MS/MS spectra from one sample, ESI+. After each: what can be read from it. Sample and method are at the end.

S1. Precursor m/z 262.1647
strong (>30%): 111.0441 [C6H7O2+ (C6H17NO3 lost)] 125.0598 [C7H9O2+ (C5H15NO3 lost)] 127.0755 [C7H11O2+ (C5H13NO3 lost)] 163.1119 [C11H15O+ (CH9NO4 lost)] 181.1222 [C11H17O2+ (CH7NO3 lost)] 191.1068 [C12H15O2+ (H9NO3 lost)] 209.1172 [C12H17O3+ (2 H2O + NH3 lost)] 227.1277 [C12H19O4+ (H2O + NH3 lost)]
medium (5-30%): 175.0279 177.0914 [C11H13O2+ (CH11NO3 lost)]
Identity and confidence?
Ion formula C12H24NO5+; adduct and structure open. Estimated probability 0.99. Observed at 5.2 min.

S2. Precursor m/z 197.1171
strong (>30%): 95.0856 [C7H11+ (C4H6O3 lost)] 109.1013 [C8H13+ (C3H4O3 lost)] 123.0805 [C8H11O+ (C3H6O2 lost)] 133.1013 [C10H13+ (CH2O2 + H2O lost)] 137.0962 [C9H13O+ (C2H4O2 lost)] 139.0754 [C8H11O2+ (C3H6O lost)] 151.1120 [C10H15O+ (CH2O2 lost)] 165.0912 [C10H13O2+ (CH4O lost)] 179.1068 [C11H15O2+ (H2O lost)] 197.1167 [precursor]
Annotation?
Ion formula C11H17O3+; adduct and structure open. Estimated probability 1.00. Observed at 5.2 min.

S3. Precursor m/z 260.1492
strong (>30%): 169.0861 [C9H13O3+ (C3H9NO2 lost)] 193.0860 [C11H13O3+ (CH9NO2 lost)] 211.0967 [C11H15O4+ (CH7NO lost)]
medium (5-30%): 147.0806 [C10H11O+ (C2H11NO4 lost)] 151.0755 [C9H11O2+ (C3H11NO3 lost)] 165.0912 [C10H13O2+ (C2H9NO3 lost)] 183.1019 [C10H15O3+ (C2H7NO2 lost)] 212.1000 229.1073 [C11H17O5+ (CH5N lost)] 243.1223 [C12H19O5+ (NH3 lost)]
Which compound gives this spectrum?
C12H22NO5+; most likely C12H18O5 as [M+NH4]+. No structure assigned. Estimated probability 0.94. Observed at 5.2 min.

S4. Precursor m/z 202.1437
strong (>30%): 149.0963 [C10H13O+ (2 H2O + NH3 lost)] 167.1069 [C10H15O2+ (H2O + NH3 lost)] 185.1174 [C10H17O3+ (NH3 lost)]
medium (5-30%): 93.0700 [C7H9+ (C3H11NO3 lost)] 105.0699 [C8H9+ (C2H11NO3 lost)] 107.0856 [C8H11+ (C2H9NO3 lost)] 111.0805 [C7H11O+ (C3H9NO2 lost)] 121.1013 [C9H13+ (CH7NO3 lost)] 150.0997 168.1103
Annotation?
C10H20NO3+; most likely C10H16O3 as [M+NH4]+. No structure assigned. Likely class: Lactones. Estimated probability 0.96. Observed at 5.2 min.
Candidates for C10H16O3 [M+NH4]+, with the chance of each: CC(=O)CCCCC1CCC(=O)O1 (in silico): 0.17; CC(=O)CCC1CC(=O)OC1(C)C: 0.03; 6,6-dimethyl-5-(2-oxopropyl)oxan-2-one, CC(=O)CC1CCC(=O)OC1(C)C: 0.03; none of these: 0.77

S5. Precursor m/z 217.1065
strong (>30%): 97.0649 [C6H9O+ (C4H8O4 lost)] 123.0805 [C8H11O+ (C2H6O4 lost)] 125.0598 [C7H9O2+ (C3H8O3 lost)] 151.0755 [C9H11O2+ (CH6O3 lost)] 153.0547 [C8H9O3+ (C2H8O2 lost)] 183.1017
medium (5-30%): 111.0441 [C6H7O2+ (C4H10O3 lost)] 155.1068 [C9H15O2+ (CH2O3 lost)] 157.0861 [C8H13O3+ (C2H4O2 lost)] 201.1121
What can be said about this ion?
C10H17O5+; most likely C10H16O5 as [M+H]+. No structure assigned. Estimated probability 0.96. Observed at 5.2 min.

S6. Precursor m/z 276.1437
strong (>30%): 167.0704 [C9H11O3+ (C3H11NO3 lost)]
medium (5-30%): 107.0492 [C7H7O+ (C5H15NO5 lost)] 153.0548 168.0737 227.0916 [C11H15O5+ (CH7NO lost)] 241.1070 [C12H17O5+ (H2O + NH3 lost)]
weak (<5%): 228.0952 242.1106
Annotation?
C12H22NO6+; most likely C12H18O6 as [M+NH4]+. No structure assigned. Estimated probability 0.98. Observed at 5.2 min.

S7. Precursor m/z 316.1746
strong (>30%): 95.0492 [C6H7O+] 151.0756 [C9H11O2+ (C6H15NO4 lost)] 153.0547 [C8H9O3+ (C7H17NO3 lost)] 167.0704 [C9H11O3+ (C6H15NO3 lost)] 235.1329 [C14H19O3+ (CH7NO3 lost)] 249.1121 [C14H17O4+ (CH9NO2 lost)] 263.1276 [C15H19O4+ (2 H2O + NH3 lost)] 281.1383 [C15H21O5+ (H2O + NH3 lost)]
medium (5-30%): 221.1173 [C13H17O3+ (C2H9NO3 lost)] 264.1313
Annotation?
C15H26NO6+; most likely C15H22O6 as [M+NH4]+. No structure assigned. Estimated probability 0.94. Observed at 5.3 min.

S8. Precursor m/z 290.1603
strong (>30%): 177.0911 [C11H13O2+ (C2H11NO4 lost)] 181.0860 [C10H13O3+ (C3H11NO3 lost)] 195.1016 [C11H15O3+ (C2H9NO3 lost)] 223.0967 [C12H15O4+ (CH9NO2 lost)] 237.1123 [C13H17O4+ (2 H2O + NH3 lost)]
medium (5-30%): 121.0648 [C8H9O+ (C5H15NO5 lost)] 163.0755 [C10H11O2+ (C3H13NO4 lost)] 205.0860 [C12H13O3+ (CH11NO3 lost)] 238.1156 255.1218 [C13H19O5+ (H2O + NH3 lost)]
Best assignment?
C13H24NO6+; most likely C13H20O6 as [M+NH4]+. No structure assigned. Estimated probability 0.95. Observed at 5.4 min.

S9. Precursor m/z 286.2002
strong (>30%): 85.0286 [C4H5O2+] 286.2008 [precursor]
medium (5-30%): 125.0961 [C8H13O+ (C7H15NO3 lost)] 227.1278 [C12H19O4+ (C3H9N lost)] 245.0693 251.1276 269.1381
weak (<5%): 86.0319 97.1012 [C7H13+ (C8H15NO4 lost)] 228.1311
Annotation?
Level 3: CAR 8:1 | C15H27NO4 | [M+H]+. Observed at 5.4 min.

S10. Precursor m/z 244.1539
strong (>30%): 191.1066 [C12H15O2+ (2 H2O + NH3 lost)] 209.1173 [C12H17O3+ (H2O + NH3 lost)] 227.1279 [C12H19O4+ (NH3 lost)]
medium (5-30%): 145.1012 [C11H13+ (CH9NO4 lost)] 149.0962 [C10H13O+ (C2H9NO3 lost)] 163.1119 [C11H15O+ (CH7NO3 lost)] 181.1223 [C11H17O2+ (CH5NO2 lost)] 192.1101 210.1207 228.1313
What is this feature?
Ion formula C12H22NO4+; adduct and structure open. Estimated probability 1.00. Observed at 5.4 min.

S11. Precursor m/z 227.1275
strong (>30%): 100.1122 163.1118 [C11H15O+ (CH2O2 + H2O lost)] 173.0962 [C12H13O+ (3 H2O lost)] 191.1067 [C12H15O2+ (2 H2O lost)] 209.1174 [C12H17O3+ (H2O lost)] 227.1277 [precursor]
medium (5-30%): 121.1012 [C9H13+ (C3H6O4 lost)] 139.1118 [C9H15O+ (C3H4O3 lost)] 167.0704 [C9H11O3+ (C3H8O lost)] 167.1068 [C10H15O2+ (C2H4O2 lost)]
Annotation?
C12H19O4+; most likely C12H18O4 as [M+H]+. No structure assigned. Estimated probability 0.92. Observed at 5.5 min.

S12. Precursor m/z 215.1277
strong (>30%): 123.0805 [C8H11O+ (C3H8O3 lost)] 133.1012 [C10H13+ (CH6O4 lost)] 151.0756 [C9H11O2+ (C2H8O2 lost)] 151.1119 [C10H15O+ (CH2O2 + H2O lost)] 165.0912 [C10H13O2+ (CH6O2 lost)] 179.1068 [C11H15O2+ (2 H2O lost)] 181.1224
medium (5-30%): 105.0700 [C8H9+ (C3H10O4 lost)] 137.0962 [C9H13O+ (C2H6O3 lost)] 197.1173 [C11H17O3+ (H2O lost)]
What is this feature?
Ion formula C11H19O4+; adduct and structure open. Estimated probability 1.00. Observed at 5.5 min.

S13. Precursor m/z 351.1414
strong (>30%): 351.1418 [precursor]
medium (5-30%): 333.1330 [C18H21O6+ (H2O lost)] 335.1476
weak (<5%): 199.1113 [C14H15O+ (C4H8O6 lost)] 227.1075 [C15H15O2+ (C3H8O5 lost)] 287.1278 [C17H19O4+ (CH2O2 + H2O lost)] 289.1436 [C17H21O4+ (CH2O3 lost)] 305.1382 [C17H21O5+ (CH2O2 lost)] 317.1383 333.1699
Annotation?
C18H23O7+; most likely C18H22O7 as [M+H]+. No structure assigned. Estimated probability 0.92. Observed at 5.5 min.

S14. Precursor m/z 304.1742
strong (>30%): 191.1067 [C12H15O2+ (C2H11NO4 lost)] 251.1278 [C14H19O4+ (2 H2O + NH3 lost)]
medium (5-30%): 111.0441 [C6H7O2+ (C8H19NO4 lost)] 205.1224 [C13H17O2+ (CH9NO4 lost)] 209.1174 [C12H17O3+ (C2H9NO3 lost)] 219.1020 [C13H15O3+ (CH11NO3 lost)] 223.1327 [C13H19O3+ (CH7NO3 lost)] 233.1173 [C14H17O3+ (H9NO3 lost)] 237.1123 [C13H17O4+ (CH9NO2 lost)] 252.1312
What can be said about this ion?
C14H26NO6+; most likely C14H22O6 as [M+NH4]+. No structure assigned. Estimated probability 0.95. Observed at 5.5 min.

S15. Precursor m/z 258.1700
strong (>30%): 145.1013 [C11H13+ (C2H11NO4 lost)] 163.1119 [C11H15O+ (C2H9NO3 lost)] 191.1067 [C12H15O2+ (CH9NO2 lost)] 205.1225 [C13H17O2+ (2 H2O + NH3 lost)] 223.1331 [C13H19O3+ (H2O + NH3 lost)]
medium (5-30%): 95.0492 [C6H7O+ (C7H17NO3 lost)] 99.0441 [C5H7O2+ (C8H17NO2 lost)] 173.0962 [C12H13O+ (CH11NO3 lost)] 209.1172 [C12H17O3+ (CH7NO lost)] 224.1365
What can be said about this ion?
C13H24NO4+; most likely C13H20O4 as [M+NH4]+. No structure assigned. Estimated probability 0.93. Observed at 5.5 min.

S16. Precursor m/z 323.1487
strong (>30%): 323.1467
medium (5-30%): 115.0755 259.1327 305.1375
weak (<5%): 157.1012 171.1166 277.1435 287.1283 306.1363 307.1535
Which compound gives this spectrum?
Unknown. Observed at 5.5 min.

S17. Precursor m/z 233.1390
strong (>30%): 123.0805 [C8H11O+ (C3H10O4 lost)] 151.0756 [C9H11O2+ (C2H10O3 lost)]
medium (5-30%): 95.0856 [C7H11+ (C4H10O5 lost)] 105.0700 [C8H9+ (C3H12O5 lost)] 152.0789 183.1018 [C10H15O3+ (CH6O2 lost)] 193.1313
weak (<5%): 124.0838 133.0649 [C9H9O+ (C2H12O4 lost)] 215.1274
What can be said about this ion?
C11H21O5+; most likely C11H20O5 as [M+H]+. No structure assigned. Estimated probability 0.95. Observed at 5.5 min.

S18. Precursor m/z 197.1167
strong (>30%): 109.1012 [C8H13+ (C3H4O3 lost)] 119.0857 [C9H11+ (C2H6O3 lost)] 121.0648 [C8H9O+ (C3H8O2 lost)] 123.0804 [C8H11O+ (C3H6O2 lost)] 133.1012 [C10H13+ (CH2O2 + H2O lost)] 137.0962 [C9H13O+ (C2H4O2 lost)] 151.1120 [C10H15O+ (CH2O2 lost)] 165.0912 [C10H13O2+ (CH4O lost)] 179.1068 [C11H15O2+ (H2O lost)]
medium (5-30%): 105.0699 [C8H9+ (C3H8O3 lost)]
Identity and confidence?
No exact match. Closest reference: Methyl jasmonate, CCC=CCC1C(=O)CCC1CC(=O)OC ([M+H]+ 225.1485), shifted by -28.0313 (-C2H4). Ion C11H17O3+, neutral C11H16O3. The formula is firmer than the structure. Observed at 5.6 min.

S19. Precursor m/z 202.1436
strong (>30%): 97.1013 [C7H13+ (C3H7NO3 lost)] 107.0856 [C8H11+ (C2H9NO3 lost)] 125.0962 [C8H13O+ (C2H7NO2 lost)] 170.1177 [C9H16NO2+ (CH4O lost)]
medium (5-30%): 83.0857 [C6H11+ (C4H9NO3 lost)] 124.1122 [C8H14N+ (C2H6O3 lost)] 135.0805 [C9H11O+ (CH9NO2 lost)] 142.1228 [C8H16NO+ (C2H4O2 lost)] 153.0912 [C9H13O2+ (CH7NO lost)] 171.1211
What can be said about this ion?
C10H20NO3+; most likely C10H19NO3 as [M+H]+. No structure assigned. Likely class: Fatty Acyls. Estimated probability 0.98. Observed at 5.6 min.
Candidates for C10H19NO3 [M+H]+, with the chance of each: methyl 9-amino-9-oxononanoate, COC(=O)CCCCCCCC(N)=O: 0.42; 10-amino-10-oxodecanoic acid, NC(=O)CCCCCCCCC(=O)O: 0.03; 8-amino-3,6-dimethyl-8-oxooctanoic acid, CC(CCC(C)CC(=O)O)CC(N)=O: 0.03; none of these: 0.52

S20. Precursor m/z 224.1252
strong (>30%): 224.1258 [precursor]
medium (5-30%): 119.0856 [C9H11+ (CH8NNaO3 lost)] 147.0806 [C10H11O+ (H8NNaO2 lost)] 151.0757 [C9H11O2+ (CH8NNaO lost)] 161.0963 165.0912 [C10H13O2+ (H6NNaO lost)] 179.1068 193.0859 207.1016
weak (<5%): 189.0911
Annotation?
C10H19NNaO3+; most likely C10H19NO3 as [M+Na]+. No structure assigned. Likely class: Fatty Acyls. This ion alone may not settle the call. Estimated probability 0.93. Observed at 5.6 min.

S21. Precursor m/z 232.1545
strong (>30%): 123.0805 [C8H11O+ (C3H11NO3 lost)] 133.1012 [C10H13+ (CH9NO4 lost)] 151.0755 [C9H11O2+ (C2H11NO2 lost)] 151.1118 [C10H15O+ (CH7NO3 lost)] 165.0911 [C10H13O2+ (CH9NO2 lost)] 179.1067 [C11H15O2+ (2 H2O + NH3 lost)] 215.1280 [C11H19O4+ (NH3 lost)]
medium (5-30%): 137.0961 [C9H13O+ (C2H9NO3 lost)] 183.1016 [C10H15O3+ (CH7NO lost)] 197.1172 [C11H17O3+ (H2O + NH3 lost)]
Identity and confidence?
Ion formula C11H22NO4+; adduct and structure open. Estimated probability 1.00. Observed at 5.6 min.

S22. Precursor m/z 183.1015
strong (>30%): 123.0804 [C8H11O+ (C2H4O2 lost)] 151.0754 [C9H11O2+ (CH4O lost)]
medium (5-30%): 79.0545 [C6H7+ (C4H8O3 lost)] 95.0856 [C7H11+ (C3H4O3 lost)] 99.0441 [C5H7O2+ (C5H8O lost)] 105.0699 [C8H9+ (C2H6O3 lost)] 124.0838 137.0961 [C9H13O+ (CH2O2 lost)] 152.0790 165.0911 [C10H13O2+ (H2O lost)]
Identity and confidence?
Ion formula C10H15O3+; adduct and structure open. May be an in-source fragment. Estimated probability 1.00. May be an in-source fragment of S21. Observed at 5.6 min.

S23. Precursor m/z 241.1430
strong (>30%): 145.1013 [C11H13+ (C2H8O4 lost)] 163.1119 [C11H15O+ (C2H6O3 lost)] 173.0963 [C12H13O+ (CH8O3 lost)] 191.1067 [C12H15O2+ (CH6O2 lost)] 205.1225 [C13H17O2+ (2 H2O lost)] 223.1330 [C13H19O3+ (H2O lost)]
medium (5-30%): 107.0492 [C7H7O+ (C6H14O3 lost)] 109.0649 [C7H9O+ (C6H12O3 lost)] 149.0963 [C10H13O+ (C3H8O3 lost)] 155.0857 [C12H11+ (CH10O4 lost)]
What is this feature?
C13H21O4+; most likely C13H20O4 as [M+H]+. No structure assigned. Estimated probability 0.85. Observed at 5.7 min.

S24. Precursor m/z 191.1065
strong (>30%): 145.1013 [C11H13+ (CH2O2 lost)] 155.0857 [C12H11+ (2 H2O lost)] 163.1119 [C11H15O+ (CO lost)] 173.0962 [C12H13O+ (H2O lost)] 191.1066 [precursor]
medium (5-30%): 117.0699 [C9H9+ (C3H6O2 lost)] 119.0492 [C8H7O+ (C4H8O lost)] 131.0855 [C10H11+ (C2H4O2 lost)] 133.0650 [C9H9O+ (C3H6O lost)] 173.0599
Annotation?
Ion formula C12H15O2+; adduct and structure open. Estimated probability 1.00. May be an in-source fragment of S23. Observed at 5.7 min.

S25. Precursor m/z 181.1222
strong (>30%): 121.1012 [C9H13+ (C2H4O2 lost)] 123.0804 [C8H11O+ (C3H6O lost)] 163.1119 [C11H15O+ (H2O lost)] 181.1223 [precursor]
medium (5-30%): 93.0700 [C7H9+ (C4H8O2 lost)] 95.0492 [C6H7O+ (C5H10O lost)] 107.0856 [C8H11+ (C3H6O2 lost)] 109.0648 [C7H9O+ (C4H8O lost)] 119.0856 [C9H11+ (C2H6O2 lost)] 135.1168 [C10H15+ (CH2O2 lost)]
Best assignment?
Ion formula C11H17O2+; adduct and structure open. May be an in-source fragment. Estimated probability 1.00. Observed at 5.7 min.

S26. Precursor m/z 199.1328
strong (>30%): 121.1012 [C9H13+ (C2H6O3 lost)] 123.0805 [C8H11O+ (C3H8O2 lost)] 163.1119 [C11H15O+ (2 H2O lost)] 181.1224 [C11H17O2+ (H2O lost)]
medium (5-30%): 93.0700 [C7H9+ (C4H10O3 lost)] 97.0649 [C6H9O+ (C5H10O2 lost)] 109.0649 [C7H9O+ (C4H10O2 lost)] 119.0856 [C9H11+ (C2H8O3 lost)] 135.1168 [C10H15+ (CH2O2 + H2O lost)] 145.1013 [C11H13+ (3 H2O lost)]
What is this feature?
Ion formula C11H19O3+; adduct and structure open. Estimated probability 1.00. Observed at 5.7 min.

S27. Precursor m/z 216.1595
strong (>30%): 121.1013 [C9H13+ (C2H9NO3 lost)] 163.1119 [C11H15O+ (2 H2O + NH3 lost)] 181.1224 [C11H17O2+ (H2O + NH3 lost)]
medium (5-30%): 123.0805 [C8H11O+ (C3H11NO2 lost)] 124.0839 135.1169 [C10H15+ (CH7NO3 lost)] 182.1258 198.1489 [C11H20NO2+ (H2O lost)] 198.1853 199.1331 [C11H19O3+ (NH3 lost)]
Annotation?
C11H22NO3+; most likely C11H18O3 as [M+NH4]+. No structure assigned. Estimated probability 0.95. Observed at 5.7 min.
Candidates for C11H18O3 [M+NH4]+, with the chance of each: 5-(6-oxoheptyl)oxolan-2-one, CC(=O)CCCCCC1CCC(=O)O1: 0.30; undecane-2,5,10-trione, CC(=O)CCCCC(=O)CCC(C)=O: 0.12; CC(=O)CCCCC1OC(=O)CC1C (in silico): 0.04; none of these: 0.54

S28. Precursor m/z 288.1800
strong (>30%): 85.0286 [C4H5O2+] 189.1275 [C13H17O+ (CH9NO4 lost)] 207.1383 [C13H19O2+ (CH7NO3 lost)] 217.1226 [C14H17O2+ (H9NO3 lost)] 221.1175 [C13H17O3+ (CH9NO2 lost)] 235.1332 [C14H19O3+ (2 H2O + NH3 lost)] 253.1437 [C14H21O4+ (H2O + NH3 lost)]
medium (5-30%): 147.1171 [C11H15+ (C3H11NO5 lost)] 175.1118 [C12H15O+ (C2H11NO4 lost)] 254.1466
Which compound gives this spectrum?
Ion formula C14H26NO5+; adduct and structure open. Estimated probability 1.00. Observed at 5.8 min.

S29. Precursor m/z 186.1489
strong (>30%): 95.0857 [C7H11+ (C3H9NO2 lost)] 109.1014 [C8H13+ (C2H7NO2 lost)] 119.0857 [C9H11+ (CH9NO2 lost)] 123.0805 [C8H11O+ (C2H9NO lost)] 137.0962 [C9H13O+ (CH7NO lost)] 154.1228 [C9H16NO+ (CH4O lost)] 186.1490 [precursor]
medium (5-30%): 81.0702 [C6H9+ (C4H11NO2 lost)] 91.0544 [C7H7+ (C3H13NO2 lost)] 93.0701 [C7H9+ (C3H11NO2 lost)]
Identity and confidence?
Ion formula C10H20NO2+; adduct and structure open. Estimated probability 1.00. Observed at 5.8 min.

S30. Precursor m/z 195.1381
strong (>30%): 93.0700 [C7H9+ (C5H10O2 lost)] 95.0493 [C6H7O+ (C6H12O lost)] 95.0856 [C7H11+ (C5H8O2 lost)] 99.0442 [C5H7O2+ (C7H12 lost)] 119.0857 [C9H11+ (C3H8O2 lost)] 121.0649 [C8H9O+ (C4H10O lost)] 135.1169 [C10H15+ (C2H4O2 lost)] 177.1275 [C12H17O+ (H2O lost)]
medium (5-30%): 107.0856 [C8H11+ (C4H8O2 lost)] 133.1012 [C10H13+ (C2H6O2 lost)]
Identity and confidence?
Ion formula C12H19O2+; adduct and structure open. Estimated probability 1.00. Observed at 5.8 min.

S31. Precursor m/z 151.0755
strong (>30%): 123.0805 [C8H11O+ (CO lost)]
medium (5-30%): 79.0545 [C6H7+ (C3H4O2 lost)] 95.0857 [C7H11+ (C2O2 lost)] 105.0700 [C8H9+ (CH2O2 lost)] 124.0839 151.0756 [precursor]
weak (<5%): 81.0701 [C6H9+ (C3H2O2 lost)] 106.0733 107.0856 133.0649 [C9H9O+ (H2O lost)]
What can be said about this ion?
Ion formula C9H11O2+; adduct and structure open. Estimated probability 1.00. Observed at 5.8 min.

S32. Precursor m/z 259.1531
strong (>30%): 135.1169 [C10H15+ (C3H8O5 lost)] 145.1013 [C11H13+ (C2H10O5 lost)] 163.1120 [C11H15O+ (C2H8O4 lost)] 181.1225 [C11H17O2+ (C2H6O3 lost)] 191.1068 [C12H15O2+ (CH8O3 lost)] 223.1333 [C13H19O3+ (2 H2O lost)]
medium (5-30%): 121.1013 [C9H13+ (C4H10O5 lost)] 149.0963 [C10H13O+ (C3H10O4 lost)] 165.0913 [C10H13O2+ (C3H10O3 lost)] 209.1175 [C12H17O3+ (CH6O2 lost)]
Which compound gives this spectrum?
C13H23O5+; most likely C13H22O5 as [M+H]+. No structure assigned. Estimated probability 0.90. Observed at 5.8 min.

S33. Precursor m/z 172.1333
strong (>30%): 95.0856 [C7H11+ (C2H7NO2 lost)] 109.1013 [C8H13+ (CH5NO2 lost)]
medium (5-30%): 122.0193 148.9772 150.0144
weak (<5%): 81.0702 83.0857 123.0805 [C8H11O+ (CH7NO lost)] 130.9666 155.1068 [C9H15O2+ (NH3 lost)]
What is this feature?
Ion formula C9H18NO2+; adduct and structure open. Estimated probability 1.00. Observed at 5.9 min.

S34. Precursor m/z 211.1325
strong (>30%): 93.0700 [C7H9+ (C5H10O3 lost)] 95.0492 [C6H7O+ (C6H12O2 lost)] 113.0598 [C6H9O2+ (C6H10O lost)] 133.1013 [C10H13+ (C2H6O3 lost)] 147.1169 [C11H15+ (CH2O2 + H2O lost)] 151.1119 [C10H15O+ (C2H4O2 lost)] 165.1276 [C11H17O+ (CH2O2 lost)] 183.1380 [C11H19O2+ (CO lost)] 193.1225 [C12H17O2+ (H2O lost)] 211.1329 [precursor]
Identity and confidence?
Ion formula C12H19O3+; adduct and structure open. Estimated probability 1.00. Observed at 5.9 min.

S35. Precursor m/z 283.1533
strong (>30%): 123.0805 [C8H11O+ (C7H12O4 lost)] 151.0756 [C9H11O2+ (C6H12O3 lost)] 201.1275 [C14H17O+ (CH6O4 lost)] 207.1019 [C12H15O3+ (C3H8O2 lost)] 219.1383 [C14H19O2+ (CH2O2 + H2O lost)] 229.1226 [C15H17O2+ (3 H2O lost)] 247.1330 [C15H19O3+ (2 H2O lost)] 265.1433 [C15H21O4+ (H2O lost)] 266.1467 283.1516 [precursor]
Identity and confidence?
Ion formula C15H23O5+; adduct and structure open. Estimated probability 0.99. Observed at 5.9 min.

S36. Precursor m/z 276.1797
strong (>30%): 115.0756 [C6H11O2+ (C7H15NO3 lost)] 159.1172 [C12H15+ (CH11NO5 lost)] 177.1276 [C12H17O+ (CH9NO4 lost)] 195.1381 [C12H19O2+ (CH7NO3 lost)] 205.1226 [C13H17O2+ (H9NO3 lost)] 223.1333 [C13H19O3+ (2 H2O + NH3 lost)] 241.1434 [C13H21O4+ (H2O + NH3 lost)]
medium (5-30%): 81.0702 [C6H9+ (C7H17NO5 lost)] 97.0650 [C6H9O+ (C7H17NO4 lost)] 167.1070 [C10H15O2+ (C3H11NO3 lost)]
Annotation?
C13H26NO5+; most likely C13H22O5 as [M+NH4]+. No structure assigned. Estimated probability 0.91. Observed at 5.9 min.
Candidates for C13H22O5 [M+NH4]+, with the chance of each: 7-oxotridecanedioic acid, O=C(O)CCCCCC(=O)CCCCCC(=O)O: 0.10; 6-oxotridecanedioic acid, O=C(O)CCCCCCC(=O)CCCCC(=O)O: 0.06; 2-oxotridecanedioic acid, O=C(O)CCCCCCCCCCC(=O)C(=O)O: 0.05; none of these: 0.79

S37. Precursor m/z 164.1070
strong (>30%): 119.0493 [C8H7O+ (C2H7N lost)] 164.1073 [precursor]
medium (5-30%): 91.0544 [C7H7+ (C3H7NO lost)] 93.0701 [C7H9+ (C3H5NO lost)] 105.0700 [C8H9+ (C2H5NO lost)] 109.0650 [C7H9O+ (C3H5N lost)] 119.0857 [C9H11+ (CH3NO lost)] 123.0806 [C8H11O+ (C2H3N lost)] 137.0963 [C9H13O+ (HCN lost)] 147.0807 [C10H11O+ (NH3 lost)]
Identity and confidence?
Ion formula C10H14NO+; adduct and structure open. Estimated probability 1.00. Observed at 5.9 min.

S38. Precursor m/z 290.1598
strong (>30%): 149.0600 [C9H9O2+ (C4H15NO4 lost)] 223.0969 [C12H15O4+ (CH9NO2 lost)]
medium (5-30%): 163.0756 [C10H11O2+ (C3H13NO4 lost)] 167.0705 181.0861 [C10H13O3+ (C3H11NO3 lost)] 191.0704 [C11H11O3+ (C2H13NO3 lost)] 205.0863 [C12H13O3+ (CH11NO3 lost)] 209.0811 [C11H13O4+ (C2H11NO2 lost)] 224.1003
weak (<5%): 121.0649 [C8H9O+ (C5H15NO5 lost)]
Identity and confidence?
C13H24NO6+; most likely C13H20O6 as [M+NH4]+. No structure assigned. Estimated probability 0.98. Observed at 6.0 min.

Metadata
Source given for the study: environmental samples
Mass spectrometer: Q Exactive
Preparation in this study: Seawater extracted on PPL solid-phase cartridges, eluted with methanol; LC-MS/MS in positive mode on a Q Exactive.
Extract: PPL solid-phase extraction
Method: positive mode
Material: seawater dissolved organic matter
Data set: Marine DOM Hawaii K-Bay Survey
MassIVE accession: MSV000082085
